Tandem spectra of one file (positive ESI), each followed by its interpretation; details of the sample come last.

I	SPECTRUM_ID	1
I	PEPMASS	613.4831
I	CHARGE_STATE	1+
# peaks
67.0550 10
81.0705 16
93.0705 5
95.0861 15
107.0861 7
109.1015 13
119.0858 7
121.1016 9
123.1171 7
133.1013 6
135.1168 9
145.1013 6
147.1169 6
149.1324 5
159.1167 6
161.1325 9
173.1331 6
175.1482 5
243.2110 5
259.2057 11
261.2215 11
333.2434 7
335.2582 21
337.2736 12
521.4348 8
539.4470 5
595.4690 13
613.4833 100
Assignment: Ion C39H65O5+, likely [M+H]+ of C39H64O5; structure open. Likely class: Glycerolipids. It comes off at 7.9 min.
Peak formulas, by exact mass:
  67.0550 C5H7+
  81.0705 C6H9+
  93.0705 C7H9+
  95.0861 C7H11+
  107.0861 C8H11+
  109.1015 C8H13+
  119.0858 C9H11+
  121.1016 C9H13+
  123.1171 C9H15+
  133.1013 C10H13+
  135.1168 C10H15+
  145.1013 C11H13+
  147.1169 C11H15+
  149.1324 C11H17+
  159.1167 C12H15+
  161.1325 C12H17+
  173.1331 C13H17+
  175.1482 C13H19+
  243.2110 C18H27+
  259.2057 C18H27O+
  261.2215 C18H29O+
  333.2434 C21H33O3+
  335.2582 C21H35O3+
  337.2736 C21H37O3+
  521.4348 C36H57O2+ loss of C3H8O3
  539.4470 C36H59O3+ loss of C3H6O2
  613.4833 precursor

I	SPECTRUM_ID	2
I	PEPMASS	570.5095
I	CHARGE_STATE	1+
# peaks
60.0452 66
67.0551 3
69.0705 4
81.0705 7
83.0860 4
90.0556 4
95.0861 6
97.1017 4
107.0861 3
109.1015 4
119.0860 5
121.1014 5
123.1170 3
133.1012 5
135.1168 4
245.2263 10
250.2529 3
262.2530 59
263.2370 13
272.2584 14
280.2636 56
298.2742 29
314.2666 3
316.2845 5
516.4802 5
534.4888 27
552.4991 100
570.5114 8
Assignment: Ion formula C34H68NO5+; adduct and structure open. It comes off at 8.1 min.
Peak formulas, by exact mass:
  60.0452 C2H6NO+
  81.0705 C6H9+
  95.0861 C7H11+
  97.1017 C7H13+
  109.1015 C8H13+
  119.0860 C9H11+
  121.1014 C9H13+
  133.1012 C10H13+
  245.2263 C18H29+
  262.2530 C18H32N+
  263.2370 C18H31O+
  272.2584 C16H34NO2+
  280.2636 C18H34NO+
  298.2742 C18H36NO2+
  316.2845 C18H38NO3+
  516.4802 C34H62NO2+ loss of 3 H2O
  534.4888 C34H64NO3+ loss of 2 H2O
  552.4991 C34H66NO4+ loss of H2O
  570.5114 precursor

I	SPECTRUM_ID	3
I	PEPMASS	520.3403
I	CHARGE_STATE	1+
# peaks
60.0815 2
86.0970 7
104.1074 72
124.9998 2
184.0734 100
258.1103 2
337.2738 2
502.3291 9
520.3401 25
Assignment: [M+H]+ of LPC 18:2, C26H50NO7P (rule-based lipid annotation). Double-bond position and branching are not determined. It comes off at 7.9 min.
Peak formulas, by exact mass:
  86.0970 C5H12N+
  104.1074 C5H14NO+
  184.0734 C5H15NO4P+
  502.3291 C26H49NO6P+ loss of H2O
  520.3401 precursor

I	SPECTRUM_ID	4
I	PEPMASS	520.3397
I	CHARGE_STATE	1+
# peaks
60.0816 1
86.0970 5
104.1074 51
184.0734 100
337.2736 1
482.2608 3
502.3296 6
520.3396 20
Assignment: lysophosphatidylcholine; LPC 18:2; C26H50NO7P; [M+H]+. Double-bond position and branching are not determined. It comes off at 8.0 min.
Peak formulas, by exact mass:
  86.0970 C5H12N+
  104.1074 C5H14NO+
  184.0734 C5H15NO4P+
  502.3296 C26H49NO6P+ loss of H2O
  520.3396 precursor

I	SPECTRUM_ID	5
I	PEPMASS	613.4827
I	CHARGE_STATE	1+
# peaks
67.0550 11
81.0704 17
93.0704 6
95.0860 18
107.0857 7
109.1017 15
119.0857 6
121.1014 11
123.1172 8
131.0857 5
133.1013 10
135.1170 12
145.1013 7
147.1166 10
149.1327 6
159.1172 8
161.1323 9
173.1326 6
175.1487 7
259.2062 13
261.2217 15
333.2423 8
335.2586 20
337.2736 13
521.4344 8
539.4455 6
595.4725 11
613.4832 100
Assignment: Ion C39H65O5+, likely [M+H]+ of C39H64O5; structure open. Likely class: Glycerolipids. It comes off at 8.0 min.
Peak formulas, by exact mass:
  67.0550 C5H7+
  81.0704 C6H9+
  93.0704 C7H9+
  95.0860 C7H11+
  107.0857 C8H11+
  109.1017 C8H13+
  119.0857 C9H11+
  121.1014 C9H13+
  123.1172 C9H15+
  131.0857 C10H11+
  133.1013 C10H13+
  135.1170 C10H15+
  145.1013 C11H13+
  147.1166 C11H15+
  149.1327 C11H17+
  159.1172 C12H15+
  161.1323 C12H17+
  173.1326 C13H17+
  175.1487 C13H19+
  259.2062 C18H27O+
  261.2217 C18H29O+
  333.2423 C21H33O3+
  335.2586 C21H35O3+
  337.2736 C21H37O3+
  521.4344 C36H57O2+ loss of C3H8O3
  539.4455 C36H59O3+ loss of C3H6O2
  595.4725 C39H63O4+ loss of H2O
  613.4832 precursor

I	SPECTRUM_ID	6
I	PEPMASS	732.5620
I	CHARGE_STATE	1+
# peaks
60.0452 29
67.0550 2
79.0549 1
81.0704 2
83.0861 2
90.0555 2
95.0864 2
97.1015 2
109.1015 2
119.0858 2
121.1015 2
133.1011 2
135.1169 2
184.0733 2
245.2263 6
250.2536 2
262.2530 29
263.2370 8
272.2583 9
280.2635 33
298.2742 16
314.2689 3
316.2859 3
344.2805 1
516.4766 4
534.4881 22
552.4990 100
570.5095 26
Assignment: Ion C40H78NO10+, likely [M+H]+ of C40H77NO10; structure open. Likely class: Sphingolipids. It comes off at 8.2 min.
Peak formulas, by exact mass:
  60.0452 C2H6NO+
  245.2263 C18H29+
  262.2530 C18H32N+
  263.2370 C18H31O+
  272.2583 C16H34NO2+
  280.2635 C18H34NO+
  298.2742 C18H36NO2+
  534.4881 C34H64NO3+ loss of C6H14O7
  552.4990 C34H66NO4+ loss of C6H12O6
  570.5095 C34H68NO5+ loss of C6H10O5

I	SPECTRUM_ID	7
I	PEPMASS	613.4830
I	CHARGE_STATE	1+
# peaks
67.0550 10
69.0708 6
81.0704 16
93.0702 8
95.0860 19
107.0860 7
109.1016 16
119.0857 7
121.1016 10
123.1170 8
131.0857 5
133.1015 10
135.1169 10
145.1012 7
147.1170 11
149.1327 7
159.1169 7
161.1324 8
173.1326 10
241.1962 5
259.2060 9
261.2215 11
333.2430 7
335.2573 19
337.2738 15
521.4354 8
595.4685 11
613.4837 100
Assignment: Ion C39H65O5+, likely [M+H]+ of C39H64O5; structure open. Likely class: Glycerolipids. It comes off at 7.9 min.
Peak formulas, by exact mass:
  67.0550 C5H7+
  69.0708 C5H9+
  81.0704 C6H9+
  93.0702 C7H9+
  95.0860 C7H11+
  107.0860 C8H11+
  109.1016 C8H13+
  119.0857 C9H11+
  121.1016 C9H13+
  123.1170 C9H15+
  131.0857 C10H11+
  133.1015 C10H13+
  135.1169 C10H15+
  145.1012 C11H13+
  147.1170 C11H15+
  149.1327 C11H17+
  159.1169 C12H15+
  161.1324 C12H17+
  173.1326 C13H17+
  241.1962 C18H25+
  259.2060 C18H27O+
  261.2215 C18H29O+
  333.2430 C21H33O3+
  335.2573 C21H35O3+
  337.2738 C21H37O3+
  521.4354 C36H57O2+ loss of C3H8O3
  613.4837 precursor

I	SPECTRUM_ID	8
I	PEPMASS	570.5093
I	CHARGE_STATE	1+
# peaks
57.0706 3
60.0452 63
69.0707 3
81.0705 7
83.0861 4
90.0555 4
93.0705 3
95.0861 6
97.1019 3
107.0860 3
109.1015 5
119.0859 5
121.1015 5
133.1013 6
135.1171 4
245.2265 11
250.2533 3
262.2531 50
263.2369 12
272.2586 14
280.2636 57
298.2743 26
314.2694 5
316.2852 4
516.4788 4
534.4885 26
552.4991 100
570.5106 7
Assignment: Ion formula C34H68NO5+; adduct and structure open. It comes off at 8.2 min.
Peak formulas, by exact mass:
  60.0452 C2H6NO+
  81.0705 C6H9+
  90.0555 C3H8NO2+
  95.0861 C7H11+
  109.1015 C8H13+
  119.0859 C9H11+
  121.1015 C9H13+
  133.1013 C10H13+
  245.2265 C18H29+
  262.2531 C18H32N+
  263.2369 C18H31O+
  272.2586 C16H34NO2+
  280.2636 C18H34NO+
  298.2743 C18H36NO2+
  314.2694 C18H36NO3+
  516.4788 C34H62NO2+ loss of 3 H2O
  534.4885 C34H64NO3+ loss of 2 H2O
  552.4991 C34H66NO4+ loss of H2O
  570.5106 precursor

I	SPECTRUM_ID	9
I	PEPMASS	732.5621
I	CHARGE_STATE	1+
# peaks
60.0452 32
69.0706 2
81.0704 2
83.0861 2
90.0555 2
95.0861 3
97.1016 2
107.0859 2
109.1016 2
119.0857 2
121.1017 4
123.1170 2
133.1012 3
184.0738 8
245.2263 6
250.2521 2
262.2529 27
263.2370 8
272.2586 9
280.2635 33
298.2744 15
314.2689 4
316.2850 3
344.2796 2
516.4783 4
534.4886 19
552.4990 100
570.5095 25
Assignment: Ion C40H78NO10+, likely [M+H]+ of C40H77NO10; structure open. Likely class: Sphingolipids. It comes off at 8.1 min.
Peak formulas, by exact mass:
  60.0452 C2H6NO+
  245.2263 C18H29+
  262.2529 C18H32N+
  263.2370 C18H31O+
  272.2586 C16H34NO2+
  280.2635 C18H34NO+
  298.2744 C18H36NO2+
  534.4886 C34H64NO3+ loss of C6H14O7
  552.4990 C34H66NO4+ loss of C6H12O6
  570.5095 C34H68NO5+ loss of C6H10O5

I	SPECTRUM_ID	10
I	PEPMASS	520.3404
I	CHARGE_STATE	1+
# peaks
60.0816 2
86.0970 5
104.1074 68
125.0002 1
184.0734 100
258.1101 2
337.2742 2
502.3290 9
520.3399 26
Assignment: lysophosphatidylcholine; LPC 18:2; C26H50NO7P; [M+H]+. Double-bond position and branching are not determined. It comes off at 7.9 min.
Peak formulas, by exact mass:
  86.0970 C5H12N+
  104.1074 C5H14NO+
  184.0734 C5H15NO4P+
  502.3290 C26H49NO6P+ loss of H2O
  520.3399 precursor

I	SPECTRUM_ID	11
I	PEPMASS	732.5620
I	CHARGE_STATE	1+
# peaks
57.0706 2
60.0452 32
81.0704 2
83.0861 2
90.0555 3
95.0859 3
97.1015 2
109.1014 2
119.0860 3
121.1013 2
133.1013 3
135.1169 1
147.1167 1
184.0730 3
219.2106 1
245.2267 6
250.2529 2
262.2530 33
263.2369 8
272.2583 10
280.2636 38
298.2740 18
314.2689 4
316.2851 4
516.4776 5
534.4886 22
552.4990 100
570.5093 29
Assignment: Ion C40H78NO10+, likely [M+H]+ of C40H77NO10; structure open. Likely class: Sphingolipids. It comes off at 8.2 min.
Peak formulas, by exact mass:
  60.0452 C2H6NO+
  245.2267 C18H29+
  262.2530 C18H32N+
  263.2369 C18H31O+
  272.2583 C16H34NO2+
  280.2636 C18H34NO+
  298.2740 C18H36NO2+
  314.2689 C18H36NO3+
  316.2851 C18H38NO3+
  534.4886 C34H64NO3+ loss of C6H14O7
  552.4990 C34H66NO4+ loss of C6H12O6
  570.5093 C34H68NO5+ loss of C6H10O5

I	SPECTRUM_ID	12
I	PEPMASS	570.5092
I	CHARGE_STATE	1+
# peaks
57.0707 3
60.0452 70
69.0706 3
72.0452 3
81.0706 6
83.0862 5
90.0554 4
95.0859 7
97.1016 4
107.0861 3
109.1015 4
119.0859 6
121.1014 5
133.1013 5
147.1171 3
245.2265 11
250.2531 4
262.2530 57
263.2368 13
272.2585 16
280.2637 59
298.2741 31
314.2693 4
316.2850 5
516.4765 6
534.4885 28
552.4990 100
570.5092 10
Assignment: Ion formula C34H68NO5+; adduct and structure open. It comes off at 8.2 min.
Peak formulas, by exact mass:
  60.0452 C2H6NO+
  81.0706 C6H9+
  83.0862 C6H11+
  90.0554 C3H8NO2+
  95.0859 C7H11+
  109.1015 C8H13+
  119.0859 C9H11+
  121.1014 C9H13+
  133.1013 C10H13+
  245.2265 C18H29+
  250.2531 C17H32N+
  262.2530 C18H32N+
  263.2368 C18H31O+
  272.2585 C16H34NO2+
  280.2637 C18H34NO+
  298.2741 C18H36NO2+
  314.2693 C18H36NO3+
  316.2850 C18H38NO3+
  516.4765 C34H62NO2+ loss of 3 H2O
  534.4885 C34H64NO3+ loss of 2 H2O
  552.4990 C34H66NO4+ loss of H2O
  570.5092 precursor

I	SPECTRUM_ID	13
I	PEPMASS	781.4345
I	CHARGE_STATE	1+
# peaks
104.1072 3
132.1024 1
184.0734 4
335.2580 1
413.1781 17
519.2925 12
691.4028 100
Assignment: No confident match or formula. It comes off at 8.0 min.

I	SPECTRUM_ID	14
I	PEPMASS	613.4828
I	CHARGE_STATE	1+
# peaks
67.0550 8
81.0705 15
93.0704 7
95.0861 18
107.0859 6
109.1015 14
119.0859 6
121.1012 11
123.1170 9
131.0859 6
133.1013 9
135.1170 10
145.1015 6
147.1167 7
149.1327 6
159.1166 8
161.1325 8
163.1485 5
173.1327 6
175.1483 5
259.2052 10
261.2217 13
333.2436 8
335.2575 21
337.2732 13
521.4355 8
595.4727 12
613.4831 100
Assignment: Ion C39H65O5+, likely [M+H]+ of C39H64O5; structure open. Likely class: Glycerolipids. It comes off at 7.9 min.
Peak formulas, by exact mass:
  67.0550 C5H7+
  81.0705 C6H9+
  93.0704 C7H9+
  95.0861 C7H11+
  107.0859 C8H11+
  109.1015 C8H13+
  119.0859 C9H11+
  121.1012 C9H13+
  123.1170 C9H15+
  131.0859 C10H11+
  133.1013 C10H13+
  135.1170 C10H15+
  145.1015 C11H13+
  147.1167 C11H15+
  149.1327 C11H17+
  159.1166 C12H15+
  161.1325 C12H17+
  163.1485 C12H19+
  173.1327 C13H17+
  175.1483 C13H19+
  259.2052 C18H27O+
  261.2217 C18H29O+
  333.2436 C21H33O3+
  335.2575 C21H35O3+
  337.2732 C21H37O3+
  521.4355 C36H57O2+ loss of C3H8O3
  595.4727 C39H63O4+ loss of H2O
  613.4831 precursor

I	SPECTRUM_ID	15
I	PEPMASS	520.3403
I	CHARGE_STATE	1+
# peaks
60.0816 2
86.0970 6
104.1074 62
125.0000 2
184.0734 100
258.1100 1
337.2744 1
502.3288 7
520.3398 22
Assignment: [M+H]+ of LPC 18:2, C26H50NO7P (rule-based lipid annotation). It comes off at 7.9 min.
Peak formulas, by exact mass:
  86.0970 C5H12N+
  104.1074 C5H14NO+
  184.0734 C5H15NO4P+
  502.3288 C26H49NO6P+ loss of H2O
  520.3398 precursor

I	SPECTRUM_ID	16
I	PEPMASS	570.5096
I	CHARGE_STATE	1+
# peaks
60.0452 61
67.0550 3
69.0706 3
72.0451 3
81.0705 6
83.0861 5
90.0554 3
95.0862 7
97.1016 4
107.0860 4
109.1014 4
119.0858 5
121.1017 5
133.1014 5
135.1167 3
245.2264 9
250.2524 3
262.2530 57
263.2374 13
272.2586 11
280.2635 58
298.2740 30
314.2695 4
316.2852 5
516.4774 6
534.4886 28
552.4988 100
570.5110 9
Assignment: Ion formula C34H68NO5+; adduct and structure open. It comes off at 8.1 min.
Peak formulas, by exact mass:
  60.0452 C2H6NO+
  81.0705 C6H9+
  83.0861 C6H11+
  95.0862 C7H11+
  119.0858 C9H11+
  121.1017 C9H13+
  133.1014 C10H13+
  245.2264 C18H29+
  262.2530 C18H32N+
  263.2374 C18H31O+
  272.2586 C16H34NO2+
  280.2635 C18H34NO+
  298.2740 C18H36NO2+
  316.2852 C18H38NO3+
  516.4774 C34H62NO2+ loss of 3 H2O
  534.4886 C34H64NO3+ loss of 2 H2O
  552.4988 C34H66NO4+ loss of H2O
  570.5110 precursor

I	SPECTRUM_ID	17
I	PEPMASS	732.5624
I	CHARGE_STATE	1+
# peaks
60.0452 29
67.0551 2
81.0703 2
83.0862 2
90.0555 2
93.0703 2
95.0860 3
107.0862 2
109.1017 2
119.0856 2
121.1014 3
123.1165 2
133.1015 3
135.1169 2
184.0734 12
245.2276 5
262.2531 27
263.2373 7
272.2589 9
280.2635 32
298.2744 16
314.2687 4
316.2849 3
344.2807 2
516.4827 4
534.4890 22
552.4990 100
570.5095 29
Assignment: Ion C40H78NO10+, likely [M+H]+ of C40H77NO10; structure open. Likely class: Sphingolipids. It comes off at 8.1 min.
Peak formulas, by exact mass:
  60.0452 C2H6NO+
  184.0734 C9H12O4+•
  245.2276 C18H29+
  262.2531 C18H32N+
  263.2373 C18H31O+
  272.2589 C16H34NO2+
  280.2635 C18H34NO+
  298.2744 C18H36NO2+
  534.4890 C34H64NO3+ loss of C6H14O7
  552.4990 C34H66NO4+ loss of C6H12O6
  570.5095 C34H68NO5+ loss of C6H10O5

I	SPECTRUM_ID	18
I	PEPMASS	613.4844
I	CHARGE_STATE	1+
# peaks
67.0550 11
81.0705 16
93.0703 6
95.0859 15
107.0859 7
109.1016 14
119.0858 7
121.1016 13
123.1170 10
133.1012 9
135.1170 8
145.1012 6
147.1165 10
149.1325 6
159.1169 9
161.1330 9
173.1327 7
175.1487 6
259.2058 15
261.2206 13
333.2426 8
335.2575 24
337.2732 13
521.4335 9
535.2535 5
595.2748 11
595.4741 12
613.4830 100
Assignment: Ion C39H65O5+, likely [M+H]+ of C39H64O5; structure open. Likely class: Glycerolipids. It comes off at 8.0 min.
Peak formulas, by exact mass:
  67.0550 C5H7+
  81.0705 C6H9+
  93.0703 C7H9+
  95.0859 C7H11+
  107.0859 C8H11+
  109.1016 C8H13+
  119.0858 C9H11+
  121.1016 C9H13+
  123.1170 C9H15+
  133.1012 C10H13+
  135.1170 C10H15+
  145.1012 C11H13+
  147.1165 C11H15+
  149.1325 C11H17+
  159.1169 C12H15+
  161.1330 C12H17+
  173.1327 C13H17+
  175.1487 C13H19+
  259.2058 C18H27O+
  261.2206 C18H29O+
  333.2426 C21H33O3+
  335.2575 C21H35O3+
  337.2732 C21H37O3+
  521.4335 C36H57O2+ loss of C3H8O3
  595.4741 C39H63O4+ loss of H2O
  613.4830 precursor

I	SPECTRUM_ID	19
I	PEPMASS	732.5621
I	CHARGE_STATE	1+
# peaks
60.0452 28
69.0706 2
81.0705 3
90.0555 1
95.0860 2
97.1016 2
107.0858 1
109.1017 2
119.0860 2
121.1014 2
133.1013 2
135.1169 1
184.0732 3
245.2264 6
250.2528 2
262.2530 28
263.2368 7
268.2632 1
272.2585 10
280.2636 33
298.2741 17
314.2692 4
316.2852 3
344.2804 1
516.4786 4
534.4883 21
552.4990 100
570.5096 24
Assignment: Ion C40H78NO10+, likely [M+H]+ of C40H77NO10; structure open. Likely class: Sphingolipids. It comes off at 8.1 min.
Peak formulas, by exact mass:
  60.0452 C2H6NO+
  245.2264 C18H29+
  262.2530 C18H32N+
  263.2368 C18H31O+
  272.2585 C16H34NO2+
  280.2636 C18H34NO+
  298.2741 C18H36NO2+
  534.4883 C34H64NO3+ loss of C6H14O7
  552.4990 C34H66NO4+ loss of C6H12O6
  570.5096 C34H68NO5+ loss of C6H10O5

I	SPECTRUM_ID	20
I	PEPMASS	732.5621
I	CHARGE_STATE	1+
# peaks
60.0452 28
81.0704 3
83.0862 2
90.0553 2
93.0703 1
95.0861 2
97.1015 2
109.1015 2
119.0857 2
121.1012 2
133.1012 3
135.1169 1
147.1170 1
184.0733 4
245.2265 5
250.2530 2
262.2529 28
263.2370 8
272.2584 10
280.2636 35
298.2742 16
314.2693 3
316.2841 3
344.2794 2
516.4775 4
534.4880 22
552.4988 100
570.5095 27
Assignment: Ion C40H78NO10+, likely [M+H]+ of C40H77NO10; structure open. Likely class: Sphingolipids. It comes off at 8.1 min.
Peak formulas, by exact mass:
  60.0452 C2H6NO+
  245.2265 C18H29+
  262.2529 C18H32N+
  263.2370 C18H31O+
  272.2584 C16H34NO2+
  280.2636 C18H34NO+
  298.2742 C18H36NO2+
  534.4880 C34H64NO3+ loss of C6H14O7
  552.4988 C34H66NO4+ loss of C6H12O6
  570.5095 C34H68NO5+ loss of C6H10O5

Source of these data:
Sample origin: Elettaria cardamomum
Instrument: Orbitrap Fusion
Material: leaf
Setting: botanical garden, adult live plants
Data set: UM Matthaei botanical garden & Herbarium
